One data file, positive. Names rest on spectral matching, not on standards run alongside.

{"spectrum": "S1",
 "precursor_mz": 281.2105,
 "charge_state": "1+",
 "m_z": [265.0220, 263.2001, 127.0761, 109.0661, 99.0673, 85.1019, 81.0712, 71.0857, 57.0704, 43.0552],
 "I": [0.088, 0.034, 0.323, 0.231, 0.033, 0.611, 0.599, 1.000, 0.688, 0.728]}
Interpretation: Ion formula C17H29O3+; adduct and structure open. tR 5288 s.
Peak formulas, by exact mass: 43.0552 C3H7+; 57.0704 C4H9+; 71.0857 C5H11+; 85.1019 C6H13+ loss of C11H16O3; 127.0761 C7H11O2+ loss of C10H18O

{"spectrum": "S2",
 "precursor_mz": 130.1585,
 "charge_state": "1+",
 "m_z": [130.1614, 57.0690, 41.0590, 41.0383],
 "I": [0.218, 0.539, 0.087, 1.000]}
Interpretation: Ion formula C8H20N+; adduct and structure open. Likely class: Organonitrogen compounds. tR 5295 s.
Peak formulas, by exact mass: 41.0383 C3H5+ loss of C5H15N; 57.0690 C4H9+ loss of C4H11N

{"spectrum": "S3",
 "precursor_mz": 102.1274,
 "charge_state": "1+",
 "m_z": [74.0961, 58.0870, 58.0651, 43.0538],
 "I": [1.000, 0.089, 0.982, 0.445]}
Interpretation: Ion C6H16N+, likely [M+H]+ of C6H15N; structure open. Likely class: Organonitrogen compounds. tR 5296 s.
Peak formulas, by exact mass: 43.0538 C3H7+ loss of C3H9N; 58.0651 C3H8N+ loss of C3H8; 74.0961 C4H12N+ loss of C2H4
Possible structures for C6H15N [M+H]+ (probability): 30% Triethylamine, CCN(CC)CC; 15% hexylamine, CCCCCCN; 6% methanidyl(pentan-2-yl)azanium, [CH2-][NH2+]C(C)CCC; 49% none of these

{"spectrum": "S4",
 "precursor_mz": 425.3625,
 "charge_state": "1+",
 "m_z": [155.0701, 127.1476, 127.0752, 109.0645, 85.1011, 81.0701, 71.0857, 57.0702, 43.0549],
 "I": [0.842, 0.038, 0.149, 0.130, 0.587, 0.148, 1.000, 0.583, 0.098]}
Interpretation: Neutral formula C26H48O4 ([M+H]+); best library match DINCH, SMILES CC(C)CCCCCCOC(=O)C1CCCCC1C(=O)OCCCCCCC(C)C. tR 5297 s.
Peak formulas, by exact mass: 57.0702 C4H9+ from *CC(C)C; 71.0857 C5H11+ from *CCC(C)C; 81.0701 C6H9+; 85.1011 C6H13+ from *CCCC(C)C; 109.0645 C7H9O+; 127.0752 C7H11O2+; 127.1476 C9H19+ from *CCCCCCC(C)C; 155.0701 C8H11O3+

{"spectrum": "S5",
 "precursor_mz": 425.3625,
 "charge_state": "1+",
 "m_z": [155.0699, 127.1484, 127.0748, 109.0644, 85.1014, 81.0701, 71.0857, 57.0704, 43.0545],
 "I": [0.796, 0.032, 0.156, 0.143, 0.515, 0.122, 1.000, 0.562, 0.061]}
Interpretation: C26H48O4, seen as [M+H]+. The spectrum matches DINCH, CC(C)CCCCCCOC(=O)C1CCCCC1C(=O)OCCCCCCC(C)C (MSI level 2). tR 5298 s.
Peak formulas, by exact mass: 57.0704 C4H9+ from *CC(C)C; 71.0857 C5H11+ from *CCC(C)C; 81.0701 C6H9+; 85.1014 C6H13+ from *CCCC(C)C; 109.0644 C7H9O+; 127.0748 C7H11O2+; 127.1484 C9H19+ from *CCCCCCC(C)C; 155.0699 C8H11O3+

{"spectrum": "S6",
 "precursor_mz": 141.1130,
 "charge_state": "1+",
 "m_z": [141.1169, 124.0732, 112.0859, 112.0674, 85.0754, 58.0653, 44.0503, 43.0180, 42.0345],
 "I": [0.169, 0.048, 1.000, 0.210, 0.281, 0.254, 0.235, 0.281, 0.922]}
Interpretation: C6H12N4, [M+H]+: Methenamine or an isomer (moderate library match). C1N2CN3CN1CN(C2)C3. (Triazinanes). tR 5302 s.
Peak formulas, by exact mass: 42.0345 C2H4N+ loss of C4H9N3; 44.0503 C2H6N+ loss of C4H7N3; 58.0653 C3H8N+ loss of C3H5N3; 85.0754 C4H9N2+ loss of C2H4N2; 112.0859 C5H10N3+ loss of CH3N

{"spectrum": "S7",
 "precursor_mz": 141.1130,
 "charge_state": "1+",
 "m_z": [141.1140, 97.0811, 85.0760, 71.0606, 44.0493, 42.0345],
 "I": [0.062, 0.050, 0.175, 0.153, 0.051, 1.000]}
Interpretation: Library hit: Methenamine; C6H12N4; [M+H]+; C1N2CN3CN1CN(C2)C3. (Organoheterocyclic compounds / Triazinanes). tR 5303 s.
Peak formulas, by exact mass: 42.0345 C2H4N+ loss of C4H9N3; 44.0493 C2H6N+ loss of C4H7N3; 71.0606 C3H7N2+ loss of C3H6N2; 85.0760 C4H9N2+ loss of C2H4N2; 141.1140 C6H13N4+ (precursor)

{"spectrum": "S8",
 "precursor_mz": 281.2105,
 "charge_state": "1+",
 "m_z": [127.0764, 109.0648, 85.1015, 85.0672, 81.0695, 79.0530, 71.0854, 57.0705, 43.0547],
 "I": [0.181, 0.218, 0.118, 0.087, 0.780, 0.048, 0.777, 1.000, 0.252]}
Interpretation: Ion formula C17H29O3+; adduct and structure open. tR 5318 s.
Peak formulas, by exact mass: 43.0547 C3H7+; 57.0705 C4H9+; 71.0854 C5H11+; 81.0695 C6H9+; 85.1015 C6H13+ loss of C11H16O3; 109.0648 C7H9O+ loss of C10H20O2; 127.0764 C7H11O2+ loss of C10H18O

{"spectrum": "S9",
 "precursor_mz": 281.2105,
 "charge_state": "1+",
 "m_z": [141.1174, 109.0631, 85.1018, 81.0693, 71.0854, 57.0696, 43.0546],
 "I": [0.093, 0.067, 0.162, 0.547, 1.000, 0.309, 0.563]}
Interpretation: Ion formula C17H29O3+; adduct and structure open. tR 5320 s.
Peak formulas, by exact mass: 43.0546 C3H7+; 57.0696 C4H9+; 71.0854 C5H11+; 81.0693 C6H9+; 85.1018 C6H13+ loss of C11H16O3

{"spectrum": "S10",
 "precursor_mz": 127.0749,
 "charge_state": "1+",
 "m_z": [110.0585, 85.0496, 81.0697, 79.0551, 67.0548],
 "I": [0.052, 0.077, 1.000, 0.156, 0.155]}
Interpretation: Ion C7H11O2+, likely [M+H]+ of C7H10O2; structure open. tR 5321 s.
Peak formulas, by exact mass: 67.0548 C5H7+ loss of C2H4O2; 79.0551 C6H7+ loss of CH4O2; 81.0697 C6H9+ loss of CH2O2

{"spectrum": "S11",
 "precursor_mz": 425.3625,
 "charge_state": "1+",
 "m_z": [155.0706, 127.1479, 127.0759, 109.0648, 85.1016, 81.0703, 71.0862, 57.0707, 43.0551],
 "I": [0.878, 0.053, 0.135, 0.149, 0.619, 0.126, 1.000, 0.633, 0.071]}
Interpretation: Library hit: DINCH; C26H48O4; [M+H]+; CC(C)CCCCCCOC(=O)C1CCCCC1C(=O)OCCCCCCC(C)C. tR 5329 s.
Peak formulas, by exact mass: 57.0707 C4H9+ from *CC(C)C; 71.0862 C5H11+ from *CCC(C)C; 81.0703 C6H9+; 85.1016 C6H13+ from *CCCC(C)C; 109.0648 C7H9O+; 127.0759 C7H11O2+; 127.1479 C9H19+ from *CCCCCCC(C)C; 155.0706 C8H11O3+

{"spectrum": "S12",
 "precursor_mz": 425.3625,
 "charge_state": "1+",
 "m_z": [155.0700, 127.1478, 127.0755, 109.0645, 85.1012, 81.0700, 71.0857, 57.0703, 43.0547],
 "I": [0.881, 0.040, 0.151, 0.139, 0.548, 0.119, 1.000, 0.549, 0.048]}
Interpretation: Level 2: DINCH | C26H48O4 | [M+H]+ | CC(C)CCCCCCOC(=O)C1CCCCC1C(=O)OCCCCCCC(C)C. tR 5330 s.
Peak formulas, by exact mass: 57.0703 C4H9+ from *CC(C)C; 71.0857 C5H11+ from *CCC(C)C; 81.0700 C6H9+; 85.1012 C6H13+ from *CCCC(C)C; 109.0645 C7H9O+; 127.0755 C7H11O2+; 127.1478 C9H19+ from *CCCCCCC(C)C; 155.0700 C8H11O3+

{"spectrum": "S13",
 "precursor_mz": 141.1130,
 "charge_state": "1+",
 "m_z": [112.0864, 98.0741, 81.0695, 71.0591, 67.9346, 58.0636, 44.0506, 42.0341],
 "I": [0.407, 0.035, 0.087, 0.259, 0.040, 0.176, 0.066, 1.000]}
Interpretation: Formula C6H12N4, ion [M+H]+. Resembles Methenamine (C1N2CN3CN1CN(C2)C3) but not peak for peak; possibly an isomer. Belongs to Organoheterocyclic compounds / Triazinanes. tR 5334 s.
Peak formulas, by exact mass: 42.0341 C2H4N+ loss of C4H9N3; 44.0506 C2H6N+ loss of C4H7N3; 112.0864 C5H10N3+ loss of CH3N

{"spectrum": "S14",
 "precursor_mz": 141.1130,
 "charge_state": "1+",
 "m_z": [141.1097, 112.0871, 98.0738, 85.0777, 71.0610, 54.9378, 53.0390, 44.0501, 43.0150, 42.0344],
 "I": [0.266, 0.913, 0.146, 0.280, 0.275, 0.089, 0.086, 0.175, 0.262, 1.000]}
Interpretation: Tentative: Methenamine (C6H12N4, [M+H]+), C1N2CN3CN1CN(C2)C3, or a close isomer. Compound class: Organoheterocyclic compounds / Triazinanes. tR 5335 s.
Peak formulas, by exact mass: 42.0344 C2H4N+ loss of C4H9N3; 44.0501 C2H6N+ loss of C4H7N3; 71.0610 C3H7N2+ loss of C3H6N2; 112.0871 C5H10N3+ loss of CH3N

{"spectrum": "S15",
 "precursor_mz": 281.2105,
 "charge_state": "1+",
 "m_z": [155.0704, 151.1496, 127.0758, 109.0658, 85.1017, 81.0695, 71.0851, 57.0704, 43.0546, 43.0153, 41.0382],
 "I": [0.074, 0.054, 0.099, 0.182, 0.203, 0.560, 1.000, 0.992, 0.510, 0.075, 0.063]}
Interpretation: Ion formula C17H29O3+; adduct and structure open. tR 5352 s.
Peak formulas, by exact mass: 41.0382 C3H5+; 43.0546 C3H7+; 57.0704 C4H9+; 71.0851 C5H11+; 81.0695 C6H9+; 85.1017 C6H13+ loss of C11H16O3; 109.0658 C7H9O+ loss of C10H20O2; 127.0758 C7H11O2+ loss of C10H18O; 155.0704 C8H11O3+ loss of C9H18

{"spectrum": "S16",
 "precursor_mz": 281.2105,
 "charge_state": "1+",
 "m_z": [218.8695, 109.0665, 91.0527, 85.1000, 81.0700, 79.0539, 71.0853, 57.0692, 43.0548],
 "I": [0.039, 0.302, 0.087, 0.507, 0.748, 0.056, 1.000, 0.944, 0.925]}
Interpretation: Ion formula C17H29O3+; adduct and structure open. tR 5352 s.
Peak formulas, by exact mass: 43.0548 C3H7+; 57.0692 C4H9+; 71.0853 C5H11+; 79.0539 C6H7+; 81.0700 C6H9+

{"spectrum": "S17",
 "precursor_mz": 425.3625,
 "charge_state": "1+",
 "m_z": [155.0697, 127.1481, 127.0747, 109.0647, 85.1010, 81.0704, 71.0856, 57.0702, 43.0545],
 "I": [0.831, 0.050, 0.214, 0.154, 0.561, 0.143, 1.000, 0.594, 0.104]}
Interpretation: C26H48O4, seen as [M+H]+. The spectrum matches DINCH, CC(C)CCCCCCOC(=O)C1CCCCC1C(=O)OCCCCCCC(C)C (MSI level 2). Regioisomers cannot be ruled out by MS2. tR 5362 s.
Peak formulas, by exact mass: 57.0702 C4H9+ from *CC(C)C; 71.0856 C5H11+ from *CCC(C)C; 81.0704 C6H9+; 85.1010 C6H13+ from *CCCC(C)C; 109.0647 C7H9O+; 127.0747 C7H11O2+; 127.1481 C9H19+ from *CCCCCCC(C)C; 155.0697 C8H11O3+

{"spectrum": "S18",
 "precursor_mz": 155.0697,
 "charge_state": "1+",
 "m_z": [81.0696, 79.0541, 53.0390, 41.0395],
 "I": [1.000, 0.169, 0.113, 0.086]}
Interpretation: Ion formula C8H11O3+; adduct and structure open. Co-elutes with S17, which gives this ion as a fragment: possibly formed in the source. tR 5362 s.
Peak formulas, by exact mass: 41.0395 C3H5+ loss of C5H6O3; 53.0390 C4H5+ loss of C4H6O3; 79.0541 C6H7+ loss of C2H4O3; 81.0696 C6H9+ loss of C2H2O3

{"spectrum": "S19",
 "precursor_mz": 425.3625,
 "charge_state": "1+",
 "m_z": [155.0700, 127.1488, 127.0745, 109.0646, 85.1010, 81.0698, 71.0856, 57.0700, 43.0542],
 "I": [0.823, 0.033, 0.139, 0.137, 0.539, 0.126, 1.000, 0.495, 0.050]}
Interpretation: Level 2: DINCH | C26H48O4 | [M+H]+ | CC(C)CCCCCCOC(=O)C1CCCCC1C(=O)OCCCCCCC(C)C Regioisomers cannot be ruled out by MS2. tR 5363 s.
Peak formulas, by exact mass: 57.0700 C4H9+ from *CC(C)C; 71.0856 C5H11+ from *CCC(C)C; 81.0698 C6H9+; 85.1010 C6H13+ from *CCCC(C)C; 109.0646 C7H9O+; 127.0745 C7H11O2+; 127.1488 C9H19+ from *CCCCCCC(C)C; 155.0700 C8H11O3+

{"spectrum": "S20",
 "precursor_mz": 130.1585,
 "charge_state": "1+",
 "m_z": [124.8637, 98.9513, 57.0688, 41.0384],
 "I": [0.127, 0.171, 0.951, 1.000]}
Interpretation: Ion formula C8H20N+; adduct and structure open. Likely class: Organonitrogen compounds. tR 5364 s.
Peak formulas, by exact mass: 41.0384 C3H5+ loss of C5H15N; 57.0688 C4H9+ loss of C4H11N

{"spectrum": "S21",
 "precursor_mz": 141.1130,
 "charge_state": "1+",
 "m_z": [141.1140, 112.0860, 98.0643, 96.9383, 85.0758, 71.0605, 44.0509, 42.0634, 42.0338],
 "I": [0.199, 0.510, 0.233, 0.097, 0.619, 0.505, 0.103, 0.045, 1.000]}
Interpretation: Formula C6H12N4, ion [M+H]+. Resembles Methenamine (C1N2CN3CN1CN(C2)C3) but not peak for peak; possibly an isomer. Belongs to Organoheterocyclic compounds / Triazinanes. tR 5367 s.
Peak formulas, by exact mass: 42.0338 C2H4N+ loss of C4H9N3; 71.0605 C3H7N2+ loss of C3H6N2; 85.0758 C4H9N2+ loss of C2H4N2; 112.0860 C5H10N3+ loss of CH3N; 141.1140 C6H13N4+ (precursor)

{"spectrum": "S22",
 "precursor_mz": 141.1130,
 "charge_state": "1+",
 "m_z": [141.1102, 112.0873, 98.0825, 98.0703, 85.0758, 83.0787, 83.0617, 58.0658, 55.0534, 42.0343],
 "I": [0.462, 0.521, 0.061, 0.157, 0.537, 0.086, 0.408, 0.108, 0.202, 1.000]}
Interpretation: Level 3: C6H12N4 | [M+H]+ | Methenamine or isomer | N12CN3CN(C1)CN(C3)C2. Class: Triazinanes. tR 5369 s.
Peak formulas, by exact mass: 42.0343 C2H4N+ loss of C4H9N3; 58.0658 C3H8N+ loss of C3H5N3; 85.0758 C4H9N2+ loss of C2H4N2; 98.0703 C4H8N3+ loss of C2H5N; 112.0873 C5H10N3+ loss of CH3N

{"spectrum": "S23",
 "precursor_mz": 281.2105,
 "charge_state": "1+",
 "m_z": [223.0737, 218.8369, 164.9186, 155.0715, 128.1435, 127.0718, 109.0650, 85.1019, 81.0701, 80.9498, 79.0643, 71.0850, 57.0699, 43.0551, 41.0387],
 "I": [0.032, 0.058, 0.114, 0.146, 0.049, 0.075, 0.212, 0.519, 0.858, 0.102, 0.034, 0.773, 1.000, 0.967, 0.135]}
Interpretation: Ion formula C17H29O3+; adduct and structure open. tR 5383 s.
Peak formulas, by exact mass: 41.0387 C3H5+; 43.0551 C3H7+; 57.0699 C4H9+; 71.0850 C5H11+; 81.0701 C6H9+; 85.1019 C6H13+ loss of C11H16O3; 109.0650 C7H9O+ loss of C10H20O2

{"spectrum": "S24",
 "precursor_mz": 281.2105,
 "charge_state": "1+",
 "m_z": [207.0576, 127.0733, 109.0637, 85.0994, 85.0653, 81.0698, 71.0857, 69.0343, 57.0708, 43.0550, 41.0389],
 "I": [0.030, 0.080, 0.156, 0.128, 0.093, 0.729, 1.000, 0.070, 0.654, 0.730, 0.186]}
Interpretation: Ion formula C17H29O3+; adduct and structure open. tR 5385 s.
Peak formulas, by exact mass: 41.0389 C3H5+; 43.0550 C3H7+; 57.0708 C4H9+; 69.0343 C4H5O+; 71.0857 C5H11+; 81.0698 C6H9+; 85.0653 C5H9O+ loss of C12H20O2

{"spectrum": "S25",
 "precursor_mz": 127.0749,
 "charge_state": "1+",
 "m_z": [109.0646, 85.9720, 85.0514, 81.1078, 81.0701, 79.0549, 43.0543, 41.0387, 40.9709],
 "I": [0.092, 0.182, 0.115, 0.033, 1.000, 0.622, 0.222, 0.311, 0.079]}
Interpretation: Ion formula C7H11O2+; adduct and structure open. tR 5385 s.
Peak formulas, by exact mass: 41.0387 C3H5+ loss of C4H6O2; 43.0543 C3H7+ loss of C4H4O2; 79.0549 C6H7+ loss of CH4O2; 81.0701 C6H9+ loss of CH2O2; 109.0646 C7H9O+ loss of H2O

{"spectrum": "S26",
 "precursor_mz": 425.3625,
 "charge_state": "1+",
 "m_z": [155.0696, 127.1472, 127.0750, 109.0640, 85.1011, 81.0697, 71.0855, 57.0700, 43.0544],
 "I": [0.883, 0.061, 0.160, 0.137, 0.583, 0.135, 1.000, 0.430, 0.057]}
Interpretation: [M+H]+ of DINCH (C26H48O4); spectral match. CC(C)CCCCCCOC(=O)C1CCCCC1C(=O)OCCCCCCC(C)C. tR 5394 s.
Peak formulas, by exact mass: 57.0700 C4H9+ from *CC(C)C; 71.0855 C5H11+ from *CCC(C)C; 81.0697 C6H9+; 85.1011 C6H13+ from *CCCC(C)C; 109.0640 C7H9O+; 127.0750 C7H11O2+; 127.1472 C9H19+ from *CCCCCCC(C)C; 155.0696 C8H11O3+

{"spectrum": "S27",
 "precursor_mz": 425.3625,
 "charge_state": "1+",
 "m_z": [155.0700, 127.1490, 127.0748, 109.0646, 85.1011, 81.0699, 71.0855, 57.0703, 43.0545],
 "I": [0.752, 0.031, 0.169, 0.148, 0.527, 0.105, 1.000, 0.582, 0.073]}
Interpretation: Putatively DINCH (C26H48O4, [M+H]+): CC(C)CCCCCCOC(=O)C1CCCCC1C(=O)OCCCCCCC(C)C. tR 5395 s.
Peak formulas, by exact mass: 57.0703 C4H9+ from *CC(C)C; 71.0855 C5H11+ from *CCC(C)C; 81.0699 C6H9+; 85.1011 C6H13+ from *CCCC(C)C; 109.0646 C7H9O+; 127.0748 C7H11O2+; 127.1490 C9H19+ from *CCCCCCC(C)C; 155.0700 C8H11O3+

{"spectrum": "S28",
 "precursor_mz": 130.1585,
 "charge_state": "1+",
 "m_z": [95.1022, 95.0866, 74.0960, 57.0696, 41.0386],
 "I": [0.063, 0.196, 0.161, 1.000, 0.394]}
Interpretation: Ion formula C8H20N+; adduct and structure open. Likely class: Organonitrogen compounds. tR 5399 s.
Peak formulas, by exact mass: 41.0386 C3H5+ loss of C5H15N; 57.0696 C4H9+ loss of C4H11N; 74.0960 C4H12N+ loss of C4H8

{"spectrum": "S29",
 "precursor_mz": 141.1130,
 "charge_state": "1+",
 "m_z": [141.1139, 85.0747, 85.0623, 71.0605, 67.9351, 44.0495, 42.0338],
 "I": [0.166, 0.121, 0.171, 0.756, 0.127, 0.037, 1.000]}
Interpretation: Ion formula C6H13N4+; adduct and structure open. Likely class: Diazinanes. tR 5402 s.
Peak formulas, by exact mass: 42.0338 C2H4N+ loss of C4H9N3; 71.0605 C3H7N2+ loss of C3H6N2; 141.1139 C6H13N4+ (precursor)

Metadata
Sample origin: Homo sapiens
Acquired on: 6545 Q-TOF LC/MS
Sample: a blank or control run
Project: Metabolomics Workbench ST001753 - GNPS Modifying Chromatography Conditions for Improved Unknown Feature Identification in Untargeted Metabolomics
